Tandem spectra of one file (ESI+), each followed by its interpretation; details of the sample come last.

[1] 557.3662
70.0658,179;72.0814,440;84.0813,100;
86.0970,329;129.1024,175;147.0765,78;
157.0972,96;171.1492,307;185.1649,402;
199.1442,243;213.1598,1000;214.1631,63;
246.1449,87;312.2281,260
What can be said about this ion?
C26H49N6O7+; most likely C26H48N6O7 as [M+H]+. No structure assigned. Retention time: 9.3 min.
Peak formulas, by exact mass: m/z 70.0658 C4H8N+; m/z 72.0814 C4H10N+; m/z 84.0813 C5H10N+; m/z 86.0970 C5H12N+; m/z 129.1024 C6H13N2O+; m/z 147.0765 C5H11N2O3+; m/z 157.0972 C7H13N2O2+; m/z 171.1492 C9H19N2O+; m/z 185.1649 C10H21N2O+; m/z 199.1442 C10H19N2O2+; m/z 213.1598 C11H21N2O2+; m/z 246.1449 C10H20N3O4+; m/z 312.2281 C16H30N3O3+

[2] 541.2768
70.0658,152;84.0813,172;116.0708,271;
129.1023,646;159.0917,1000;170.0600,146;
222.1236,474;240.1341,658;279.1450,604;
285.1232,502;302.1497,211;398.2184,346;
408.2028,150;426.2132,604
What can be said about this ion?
C27H37N6O6+; most likely C27H36N6O6 as [M+H]+. No structure assigned. Retention time: 10.9 min.
Peak formulas, by exact mass: m/z 70.0658 C4H8N+; m/z 84.0813 C5H10N+; m/z 116.0708 C5H10NO2+; m/z 129.1023 C6H13N2O+; m/z 159.0917 C10H11N2+; m/z 170.0600 C11H8NO+; m/z 222.1236 C11H16N3O2+; m/z 240.1341 C11H18N3O3+; m/z 279.1450 C13H19N4O3+; m/z 398.2184 C21H28N5O3+; m/z 408.2028 C22H26N5O3+; m/z 426.2132 C22H28N5O4+

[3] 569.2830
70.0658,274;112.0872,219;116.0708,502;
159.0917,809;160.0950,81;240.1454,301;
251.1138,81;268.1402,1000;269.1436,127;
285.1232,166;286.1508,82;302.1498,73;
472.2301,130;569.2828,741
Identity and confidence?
C27H37N8O6+; most likely C27H36N8O6 as [M+H]+. No structure assigned. Class: Polypeptides. Retention time: 11.1 min.
Peak formulas, by exact mass: m/z 70.0658 C4H8N+; m/z 112.0872 C5H10N3+; m/z 116.0708 C5H10NO2+; m/z 159.0917 C10H11N2+; m/z 251.1138 C11H15N4O3+; m/z 472.2301 C22H30N7O5+ loss of C5H7NO; m/z 569.2828 C27H37N8O6+ (precursor)
Chance of each structure for C27H36N8O6 [M+H]+: N=C(N)NCCCC(NC(=O)C1CCC(=O)N1)C(=O)NC(Cc1c[nH]c2ccccc12)C(=O)N1CCCC1C(=O)O (in silico): 21%; other: 79%

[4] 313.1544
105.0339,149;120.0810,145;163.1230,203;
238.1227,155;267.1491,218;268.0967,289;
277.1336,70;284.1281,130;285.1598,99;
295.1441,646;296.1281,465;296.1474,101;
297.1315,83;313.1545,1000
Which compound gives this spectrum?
C18H21N2O3+; most likely C18H20N2O3 as [M+H]+. No structure assigned. Retention time: 11.1 min.
Peak formulas, by exact mass: m/z 105.0339 C7H5O+; m/z 120.0810 C8H10N+; m/z 163.1230 C10H15N2+; m/z 238.1227 C16H16NO+ loss of C2H5NO2; m/z 267.1491 C17H19N2O+ loss of CH2O2; m/z 268.0967 C16H14NO3+ loss of C2H7N; m/z 277.1336 C18H17N2O+ loss of 2 H2O; m/z 284.1281 C17H18NO3+ loss of CH3N; m/z 285.1598 C17H21N2O2+ loss of CO; m/z 295.1441 C18H19N2O2+ loss of H2O; m/z 296.1281 C18H18NO3+ loss of NH3; m/z 313.1545 C18H21N2O3+ (precursor)

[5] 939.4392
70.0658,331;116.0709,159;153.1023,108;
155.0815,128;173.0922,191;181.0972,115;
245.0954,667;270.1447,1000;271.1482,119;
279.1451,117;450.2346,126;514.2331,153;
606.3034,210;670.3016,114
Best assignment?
C44H63N10O11S+; most likely C44H62N10O11S as [M+H]+. No structure assigned. Class: Carboxylic acids and derivatives. Retention time: 11.2 min.
Peak formulas, by exact mass: m/z 70.0658 C4H8N+; m/z 116.0709 C5H10NO2+; m/z 153.1023 C8H13N2O+; m/z 155.0815 C7H11N2O2+; m/z 173.0922 C7H13N2O3+; m/z 181.0972 C9H13N2O2+

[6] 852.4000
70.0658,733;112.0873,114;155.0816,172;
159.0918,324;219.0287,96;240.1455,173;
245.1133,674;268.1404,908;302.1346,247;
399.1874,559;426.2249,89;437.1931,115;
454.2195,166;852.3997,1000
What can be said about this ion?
C39H54N11O11+; most likely C39H53N11O11 as [M+H]+. No structure assigned. Class: Polypeptides. Retention time: 11.2 min.
Peak formulas, by exact mass: m/z 70.0658 C4H8N+; m/z 112.0873 C5H10N3+; m/z 155.0816 C7H11N2O2+; m/z 159.0918 C10H11N2+; m/z 219.0287 C11H7O5+; m/z 245.1133 C10H17N2O5+; m/z 302.1346 C12H20N3O6+; m/z 852.3997 C39H54N11O11+ (precursor)

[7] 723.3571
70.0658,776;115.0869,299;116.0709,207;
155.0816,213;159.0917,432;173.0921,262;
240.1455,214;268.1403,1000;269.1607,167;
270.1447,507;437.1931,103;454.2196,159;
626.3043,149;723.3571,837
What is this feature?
C34H47N10O8+; most likely C34H46N10O8 as [M+H]+. No structure assigned. Class: Polypeptides. Retention time: 11.4 min.
Peak formulas, by exact mass: m/z 70.0658 C4H8N+; m/z 115.0869 C5H11N2O+; m/z 116.0709 C5H10NO2+; m/z 155.0816 C7H11N2O2+; m/z 159.0917 C10H11N2+; m/z 173.0921 C7H13N2O3+; m/z 270.1447 C12H20N3O4+; m/z 626.3043 C29H40N9O7+ loss of C5H7NO; m/z 723.3571 C34H47N10O8+ (precursor)
Chance of each structure for C34H46N10O8 [M+H]+: N=C(N)NCCCC(NC(=O)C1CCC(=O)N1)C(=O)NC(Cc1c[nH]c2ccccc12)C(=O)N1CCCC1C(=O)NCC(=O)N1CCCC1C(=O)O (in silico): 20%; other: 80%

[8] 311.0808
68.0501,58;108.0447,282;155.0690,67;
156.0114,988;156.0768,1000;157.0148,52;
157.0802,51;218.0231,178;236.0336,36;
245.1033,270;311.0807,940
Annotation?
Neutral formula C12H14N4O4S ([M+H]+); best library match Sulfadimethoxine, SMILES COc1cc(NS(=O)(=O)c2ccc(N)cc2)nc(OC)n1. Alternative with the same formula: Sulfadoxine (COc1ncnc(NS(=O)(=O)c2ccc(N)cc2)c1OC). (Benzene and substituted derivatives). Retention time: 14.7 min.
Peak formulas, by exact mass: m/z 108.0447 C6H6NO+; m/z 156.0114 C6H6NO2S+; m/z 156.0768 C6H10N3O2+; m/z 218.0231 C6H8N3O4S+ loss of C6H7N; m/z 245.1033 C12H13N4O2+ loss of H2O2S; m/z 311.0807 C12H15N4O4S+ (precursor)

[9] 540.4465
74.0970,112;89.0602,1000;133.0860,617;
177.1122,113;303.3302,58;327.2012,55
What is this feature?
C28H62NO8+; most likely C28H58O8 as [M+NH4]+. No structure assigned. Class: Organooxygen compounds. Retention time: 30.6 min.
Peak formulas, by exact mass: m/z 327.2012 C14H31O8+
Chance of each structure for C28H58O8 [M+NH4]+: CCCCCCCCCCCCCCOCCOCCOCCOCCOCCOCCOCCO: 25%; CCCCCCCCCCCCC(C)OCCOCCOCCOCCOCCOCCOCCO (in silico): 8%; other: 67%

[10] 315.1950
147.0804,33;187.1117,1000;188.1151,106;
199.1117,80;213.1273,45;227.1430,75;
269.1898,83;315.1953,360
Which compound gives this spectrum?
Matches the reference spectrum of 1,4a-dimethyl-9-oxo-7-propan-2-yl-3,4,10,10a-tetrahydro-2H-phenanthrene-1-carboxylic acid. Formula C20H26O3, ion [M+H]+, structure CC(C)c1ccc2c(c1)C(=O)CC1C(C)(C(=O)O)CCCC21C. Belongs to Lipids and lipid-like molecules / Prenol lipids. Retention time: 30.7 min.
Peak formulas, by exact mass: m/z 147.0804 C10H11O+; m/z 187.1117 C13H15O+; m/z 199.1117 C14H15O+; m/z 213.1273 C15H17O+; m/z 227.1430 C16H19O+ loss of C4H8O2; m/z 269.1898 C19H25O+ loss of CH2O2; m/z 315.1953 C20H27O3+ (precursor)

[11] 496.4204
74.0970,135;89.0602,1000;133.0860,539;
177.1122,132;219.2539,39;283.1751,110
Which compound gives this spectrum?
C26H58NO7+; most likely C26H54O7 as [M+NH4]+. No structure assigned. Class: Organooxygen compounds. Retention time: 30.9 min.
Peak formulas, by exact mass: m/z 283.1751 C12H27O7+
Chance of each structure for C26H54O7 [M+NH4]+: 3,6,9,12,15,18-Hexaoxadotriacontan-1-ol, CCCCCCCCCCCCCCOCCOCCOCCOCCOCCOCCO: 30%; CCCCCCCCCCCCC(C)OCCOCCOCCOCCOCCOCCO (in silico): 7%; other: 63%

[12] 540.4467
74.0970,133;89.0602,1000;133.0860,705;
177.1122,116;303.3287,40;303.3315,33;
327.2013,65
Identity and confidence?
C28H62NO8+; most likely C28H58O8 as [M+NH4]+. No structure assigned. Class: Organooxygen compounds. Retention time: 31.2 min.
Peak formulas, by exact mass: m/z 327.2013 C14H31O8+
Chance of each structure for C28H58O8 [M+NH4]+: CCCCCCCCCCCCCCOCCOCCOCCOCCOCCOCCOCCO: 25%; CCCCCCCCCCCCC(C)OCCOCCOCCOCCOCCOCCOCCO (in silico): 8%; other: 67%

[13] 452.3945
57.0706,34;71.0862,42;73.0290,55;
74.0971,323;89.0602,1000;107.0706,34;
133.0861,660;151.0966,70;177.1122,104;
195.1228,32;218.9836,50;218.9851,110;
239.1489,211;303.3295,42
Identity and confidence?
The ion is C24H54NO6+. Class: Organooxygen compounds. Retention time: 31.2 min.
Peak formulas, by exact mass: m/z 71.0862 C5H11+; m/z 73.0290 C3H5O2+; m/z 151.0966 C6H15O4+; m/z 239.1489 C10H23O6+

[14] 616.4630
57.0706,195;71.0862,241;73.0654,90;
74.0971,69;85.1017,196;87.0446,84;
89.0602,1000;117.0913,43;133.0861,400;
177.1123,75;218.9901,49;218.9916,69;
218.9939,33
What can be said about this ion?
The ion is C30H66NO11+. Class: Organooxygen compounds. Retention time: 31.3 min.
Peak formulas, by exact mass: m/z 57.0706 C4H9+; m/z 71.0862 C5H11+; m/z 73.0654 C4H9O+; m/z 85.1017 C6H13+; m/z 87.0446 C4H7O2+; m/z 89.0602 C4H9O2+; m/z 117.0913 C6H13O2+; m/z 133.0861 C6H13O3+; m/z 177.1123 C8H17O4+

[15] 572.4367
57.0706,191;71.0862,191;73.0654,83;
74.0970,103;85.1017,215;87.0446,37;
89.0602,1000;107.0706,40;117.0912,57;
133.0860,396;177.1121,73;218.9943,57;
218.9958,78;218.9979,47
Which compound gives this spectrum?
The ion is C28H62NO10+. Class: Organooxygen compounds. Retention time: 31.4 min.
Peak formulas, by exact mass: m/z 57.0706 C4H9+; m/z 71.0862 C5H11+; m/z 73.0654 C4H9O+; m/z 85.1017 C6H13+; m/z 89.0602 C4H9O2+; m/z 117.0912 C6H13O2+; m/z 133.0860 C6H13O3+; m/z 177.1121 C8H17O4+

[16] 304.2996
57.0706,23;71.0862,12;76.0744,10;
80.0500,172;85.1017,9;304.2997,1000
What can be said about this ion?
[M]+ of C21H38N: Cetylpyridinium, CCCCCCCCCCCCCCCC[n+]1ccccc1, or an isomer much like it. Class: Pyridines and derivatives. Retention time: 31.4 min.
Peak formulas, by exact mass: m/z 57.0706 C4H9+; m/z 71.0862 C5H11+; m/z 80.0500 C5H6N+; m/z 85.1017 C6H13+; m/z 304.2997 C21H38N+ (precursor)
Chance of each structure for C21H38N [M]+: Cetylpyridinium, CCCCCCCCCCCCCCCC[n+]1ccccc1: 98%; other: 2%

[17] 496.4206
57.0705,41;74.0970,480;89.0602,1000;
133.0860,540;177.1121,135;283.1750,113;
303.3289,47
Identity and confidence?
The ion is C26H58NO7+. Class: Organooxygen compounds. Retention time: 31.5 min.
Peak formulas, by exact mass: m/z 57.0705 C4H9+; m/z 283.1750 C12H27O7+

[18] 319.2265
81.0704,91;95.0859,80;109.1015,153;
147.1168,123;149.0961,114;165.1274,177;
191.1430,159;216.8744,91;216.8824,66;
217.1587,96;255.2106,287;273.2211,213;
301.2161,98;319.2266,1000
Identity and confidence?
C20H31O3+; most likely C20H30O3 as [M+H]+. No structure assigned. Class: Prenol lipids. Retention time: 31.5 min.
Peak formulas, by exact mass: m/z 81.0704 C6H9+; m/z 95.0859 C7H11+; m/z 109.1015 C8H13+; m/z 147.1168 C11H15+; m/z 149.0961 C10H13O+; m/z 165.1274 C11H17O+; m/z 191.1430 C13H19O+; m/z 217.1587 C15H21O+; m/z 255.2106 C19H27+ loss of CH2O2 + H2O; m/z 273.2211 C19H29O+ loss of CH2O2; m/z 301.2161 C20H29O2+ loss of H2O; m/z 319.2266 C20H31O3+ (precursor)

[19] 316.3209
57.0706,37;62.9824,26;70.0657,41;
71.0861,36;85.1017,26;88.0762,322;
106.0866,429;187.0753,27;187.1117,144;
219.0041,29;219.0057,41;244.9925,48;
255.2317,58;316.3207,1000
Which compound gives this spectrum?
The ion is C19H42NO2+. Retention time: 31.7 min.
Peak formulas, by exact mass: m/z 57.0706 C4H9+; m/z 71.0861 C5H11+; m/z 85.1017 C6H13+; m/z 316.3207 C19H42NO2+ (precursor)

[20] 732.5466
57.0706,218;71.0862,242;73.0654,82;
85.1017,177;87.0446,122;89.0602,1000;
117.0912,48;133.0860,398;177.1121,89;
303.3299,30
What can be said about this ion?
C36H78NO13+; most likely C36H74O13 as [M+NH4]+. No structure assigned. Class: Organooxygen compounds. Retention time: 32.0 min.
Peak formulas, by exact mass: m/z 57.0706 C4H9+; m/z 71.0862 C5H11+; m/z 73.0654 C4H9O+; m/z 85.1017 C6H13+; m/z 87.0446 C4H7O2+; m/z 89.0602 C4H9O2+; m/z 117.0912 C6H13O2+; m/z 133.0860 C6H13O3+; m/z 177.1121 C8H17O4+
Chance of each structure for C36H74O13 [M+NH4]+: CCCCCCCCCCCCOCCOCCOCCOCCOCCOCCOCCOCCOCCOCCOCCOCCO: 55%; other: 45%

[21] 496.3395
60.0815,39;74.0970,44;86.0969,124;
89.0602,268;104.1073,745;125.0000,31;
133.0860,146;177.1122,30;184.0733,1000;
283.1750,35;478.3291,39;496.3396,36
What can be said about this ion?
lysophosphatidylcholine; LPC 16:0; C24H50NO7P; [M+H]+. Retention time: 32.0 min.
Peak formulas, by exact mass: m/z 74.0970 C4H12N+; m/z 86.0969 C5H12N+; m/z 104.1073 C5H14NO+; m/z 184.0733 C5H15NO4P+; m/z 496.3396 C24H51NO7P+ (precursor)

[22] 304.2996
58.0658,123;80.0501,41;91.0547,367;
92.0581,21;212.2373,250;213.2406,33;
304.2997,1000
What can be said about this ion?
[M]+ of C21H38N: Benzododecinium, CCCCCCCCCCCC[N+](C)(C)Cc1ccccc1, or an isomer much like it. Class: Benzene and substituted derivatives. Retention time: 32.0 min.
Peak formulas, by exact mass: m/z 58.0658 C3H8N+; m/z 80.0501 C5H6N+; m/z 91.0547 C7H7+; m/z 212.2373 C14H30N+ loss of C7H8; m/z 304.2997 C21H38N+ (precursor)
Chance of each structure for C21H38N [M]+: Benzododecinium, CCCCCCCCCCCC[N+](C)(C)Cc1ccccc1: 96%; other: 4%

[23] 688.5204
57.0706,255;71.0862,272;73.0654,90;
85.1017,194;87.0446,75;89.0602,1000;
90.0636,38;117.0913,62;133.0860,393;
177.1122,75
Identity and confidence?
C34H74NO12+; most likely C34H70O12 as [M+NH4]+. No structure assigned. Class: Organooxygen compounds. Retention time: 32.2 min.
Peak formulas, by exact mass: m/z 57.0706 C4H9+; m/z 71.0862 C5H11+; m/z 73.0654 C4H9O+; m/z 85.1017 C6H13+; m/z 87.0446 C4H7O2+; m/z 89.0602 C4H9O2+; m/z 117.0913 C6H13O2+; m/z 133.0860 C6H13O3+; m/z 177.1122 C8H17O4+
Chance of each structure for C34H70O12 [M+NH4]+: CCCCCCCCCCCCOCCOCCOCCOCCOCCOCCOCCOCCOCCOCCOCCO: 52%; other: 48%

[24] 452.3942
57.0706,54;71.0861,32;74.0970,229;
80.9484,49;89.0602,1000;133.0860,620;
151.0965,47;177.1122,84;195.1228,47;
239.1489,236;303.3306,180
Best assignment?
The ion is C24H54NO6+. Class: Organooxygen compounds. Retention time: 32.3 min.
Peak formulas, by exact mass: m/z 57.0706 C4H9+; m/z 151.0965 C6H15O4+; m/z 195.1228 C8H19O5+; m/z 239.1489 C10H23O6+

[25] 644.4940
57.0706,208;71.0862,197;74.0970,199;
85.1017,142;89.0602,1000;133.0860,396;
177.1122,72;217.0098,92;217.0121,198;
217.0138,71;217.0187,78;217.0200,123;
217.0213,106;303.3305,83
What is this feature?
C32H70NO11+; most likely C32H66O11 as [M+NH4]+. No structure assigned. Class: Organooxygen compounds. Retention time: 32.4 min.
Peak formulas, by exact mass: m/z 57.0706 C4H9+; m/z 71.0862 C5H11+; m/z 85.1017 C6H13+; m/z 89.0602 C4H9O2+; m/z 133.0860 C6H13O3+; m/z 177.1122 C8H17O4+; m/z 217.0187 C4H9O10+; m/z 217.0200 C4H9O10+
Chance of each structure for C32H66O11 [M+NH4]+: CCCCCCCCCCCCOCCOCCOCCOCCOCCOCCOCCOCCOCCOCCO: 46%; other: 54%

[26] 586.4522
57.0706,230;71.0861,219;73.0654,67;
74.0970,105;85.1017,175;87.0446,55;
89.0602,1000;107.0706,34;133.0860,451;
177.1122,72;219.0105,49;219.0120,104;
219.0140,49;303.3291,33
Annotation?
The ion is C29H64NO10+. Class: Organooxygen compounds. Retention time: 32.5 min.
Peak formulas, by exact mass: m/z 57.0706 C4H9+; m/z 71.0861 C5H11+; m/z 73.0654 C4H9O+; m/z 85.1017 C6H13+; m/z 87.0446 C4H7O2+; m/z 89.0602 C4H9O2+; m/z 133.0860 C6H13O3+; m/z 177.1122 C8H17O4+

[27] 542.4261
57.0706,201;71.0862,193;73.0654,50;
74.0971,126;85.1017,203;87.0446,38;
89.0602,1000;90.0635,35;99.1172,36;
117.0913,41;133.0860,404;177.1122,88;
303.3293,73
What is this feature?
The ion is C27H60NO9+. Class: Organooxygen compounds. Retention time: 32.5 min.
Peak formulas, by exact mass: m/z 57.0706 C4H9+; m/z 71.0862 C5H11+; m/z 73.0654 C4H9O+; m/z 85.1017 C6H13+; m/z 89.0602 C4H9O2+; m/z 117.0913 C6H13O2+; m/z 133.0860 C6H13O3+; m/z 177.1122 C8H17O4+

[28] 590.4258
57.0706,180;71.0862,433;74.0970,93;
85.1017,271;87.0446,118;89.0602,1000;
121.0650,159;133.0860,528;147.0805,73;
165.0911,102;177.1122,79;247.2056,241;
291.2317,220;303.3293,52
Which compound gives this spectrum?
The ion is C31H60NO9+. Class: Phenol ethers. Retention time: 32.7 min.
Peak formulas, by exact mass: m/z 57.0706 C4H9+; m/z 71.0862 C5H11+; m/z 85.1017 C6H13+; m/z 87.0446 C4H7O2+; m/z 121.0650 C8H9O+; m/z 147.0805 C10H11O+; m/z 165.0911 C10H13O2+; m/z 247.2056 C17H27O+; m/z 291.2317 C19H31O2+

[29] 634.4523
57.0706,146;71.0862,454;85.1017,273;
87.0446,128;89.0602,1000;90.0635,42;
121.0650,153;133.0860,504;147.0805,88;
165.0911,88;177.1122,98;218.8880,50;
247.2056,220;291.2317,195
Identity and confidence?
Neutral formula C33H60O10 ([M+NH4]+); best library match Nonoxynol-9, SMILES CCCCCCCCCc1ccc(OCCOCCOCCOCCOCCOCCOCCOCCOCCO)cc1. Belongs to Benzenoids / Phenol ethers. Retention time: 32.8 min.
Peak formulas, by exact mass: m/z 57.0706 C4H9+ (piece *CCCC); m/z 71.0862 C5H11+ (piece *CCCCC); m/z 85.1017 C6H13+ (piece *CCCCCC); m/z 87.0446 C4H7O2+; m/z 89.0602 C4H9O2+ (piece *CCOCCO); m/z 121.0650 C8H9O+; m/z 133.0860 C6H13O3+ (piece *CCOCCOCCO); m/z 147.0805 C10H11O+; m/z 165.0911 C10H13O2+; m/z 177.1122 C8H17O4+ (piece *CCOCCOCCOCCO); m/z 247.2056 C17H27O+ (piece *CCOc1ccc(CCCCCCCCC)cc1); m/z 291.2317 C19H31O2+ (piece *CCOCCOc1ccc(CCCCCCCCC)cc1)

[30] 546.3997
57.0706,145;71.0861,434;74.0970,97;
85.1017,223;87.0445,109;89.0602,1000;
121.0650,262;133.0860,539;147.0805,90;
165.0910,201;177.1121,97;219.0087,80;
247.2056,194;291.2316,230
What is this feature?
The ion is C29H56NO8+. Class: Benzene and substituted derivatives. Retention time: 33.0 min.
Peak formulas, by exact mass: m/z 57.0706 C4H9+; m/z 71.0861 C5H11+; m/z 85.1017 C6H13+; m/z 87.0445 C4H7O2+; m/z 121.0650 C8H9O+; m/z 147.0805 C10H11O+; m/z 165.0910 C10H13O2+; m/z 247.2056 C17H27O+; m/z 291.2316 C19H31O2+

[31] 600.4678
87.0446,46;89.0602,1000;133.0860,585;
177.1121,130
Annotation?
[M+NH4]+ of C30H62O10: Polidocanol, CCCCCCCCCCCCOCCOCCOCCOCCOCCOCCOCCOCCOCCO, or an isomer much like it. Class: Organooxygen compounds. Retention time: 33.0 min.
Peak formulas, by exact mass: m/z 87.0446 C4H7O2+; m/z 89.0602 C4H9O2+; m/z 133.0860 C6H13O3+; m/z 177.1121 C8H17O4+
Chance of each structure for C30H62O10 [M+NH4]+: Polidocanol, CCCCCCCCCCCCOCCOCCOCCOCCOCCOCCOCCOCCOCCO: 44%; other: 56%

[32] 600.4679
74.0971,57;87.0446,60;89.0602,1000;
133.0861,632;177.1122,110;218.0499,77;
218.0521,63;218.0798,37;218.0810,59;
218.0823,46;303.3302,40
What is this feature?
[M+NH4]+ of C30H62O10: Polidocanol, CCCCCCCCCCCCOCCOCCOCCOCCOCCOCCOCCOCCOCCO, or an isomer much like it. Class: Organooxygen compounds. Retention time: 33.6 min.
Peak formulas, by exact mass: m/z 87.0446 C4H7O2+; m/z 89.0602 C4H9O2+; m/z 133.0861 C6H13O3+; m/z 177.1122 C8H17O4+; m/z 218.0521 C4H12NO9+
Chance of each structure for C30H62O10 [M+NH4]+: Polidocanol, CCCCCCCCCCCCOCCOCCOCCOCCOCCOCCOCCOCCOCCO: 43%; other: 57%

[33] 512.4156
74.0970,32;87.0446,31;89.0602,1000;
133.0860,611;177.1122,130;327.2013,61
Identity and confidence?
C26H58NO8+; most likely C26H54O8 as [M+NH4]+. No structure assigned. Class: Organooxygen compounds. Retention time: 33.7 min.
Peak formulas, by exact mass: m/z 89.0602 C4H9O2+; m/z 133.0860 C6H13O3+; m/z 177.1122 C8H17O4+; m/z 327.2013 C14H31O8+
Chance of each structure for C26H54O8 [M+NH4]+: Dodecylheptaglycol, CCCCCCCCCCCCOCCOCCOCCOCCOCCOCCOCCO: 25%; CCCCCCCCCCC(C)OCCOCCOCCOCCOCCOCCOCCO (in silico): 4%; other: 71%

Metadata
Source: Vipera
MS platform: Q Exactive HF
Preparation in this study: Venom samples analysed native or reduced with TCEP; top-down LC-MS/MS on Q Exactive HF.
Treatment: reduced with TCEP
Material: venom
Study: Top-down venomics of 12 turkish viper species
MassIVE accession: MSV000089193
